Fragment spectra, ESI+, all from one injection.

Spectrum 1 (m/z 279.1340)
strong (>30%): 261.124 [C14H17N2O3+] 279.135 [C14H19N2O4+ precursor]
medium (5-30%): 103.039 [C4H7O3+] 233.131 247.108 [C13H15N2O3+] 261.087
weak (<5%): 87.044 [C4H7O2+] 243.116 261.160 262.108 [C14H16NO4+]
Call: Ion formula C14H19N2O4+; adduct and structure open. (p = 0.95). Observed at 2.9 min.

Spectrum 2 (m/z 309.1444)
strong (>30%): 291.134 [C15H19N2O4+] 309.145 [C15H21N2O5+ precursor]
medium (5-30%): 124.076 [C7H10NO+] 246.113 [C14H16NO3+] 263.139 [C14H19N2O3+] 273.086 273.123 [C15H17N2O3+] 291.097 292.082 292.119 [C15H18NO5+]
Call: Ion formula C15H21N2O5+; adduct and structure open. (p = 0.99). Observed at 2.9 min.

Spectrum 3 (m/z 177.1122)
strong (>30%): 89.060 [C4H9O2+]
medium (5-30%): 91.054 [C7H7+] 105.070 [C8H9+] 107.086 131.086 135.080 149.060 149.096 159.002 159.081
Call: Ion formula C8H17O4+; adduct and structure open. (p = 0.97). Observed at 2.9 min.

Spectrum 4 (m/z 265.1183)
strong (>30%): 247.108 [C13H15N2O3+] 265.119 [C13H17N2O4+ precursor]
medium (5-30%): 174.079 [C10H10N2O+•] 203.118 [C12H15N2O+] 219.115 229.098 [C13H13N2O2+] 229.134 237.124 [C12H17N2O3+] 247.145
weak (<5%): 175.087 [C10H11N2O+]
Call: Ion formula C13H17N2O4+; adduct and structure open. (p = 0.99). Observed at 2.9 min.

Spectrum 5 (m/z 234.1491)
strong (>30%): 234.149 [C14H20NO2+ precursor]
medium (5-30%): 104.071 [C4H10NO2+]
weak (<5%): 84.045 [C4H6NO+] 97.065 [C6H9O+] 102.055 [C4H8NO2+] 128.071 [C6H10NO2+] 174.128 [C12H16N+] 188.107 [C12H14NO+] 202.123 [C13H16NO+] 216.103
Call: Ion formula C14H20NO2+; adduct and structure open. (p = 0.99). Observed at 3.0 min.

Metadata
Source given for the study: environmental samples
MS platform: Q Exactive
Preparation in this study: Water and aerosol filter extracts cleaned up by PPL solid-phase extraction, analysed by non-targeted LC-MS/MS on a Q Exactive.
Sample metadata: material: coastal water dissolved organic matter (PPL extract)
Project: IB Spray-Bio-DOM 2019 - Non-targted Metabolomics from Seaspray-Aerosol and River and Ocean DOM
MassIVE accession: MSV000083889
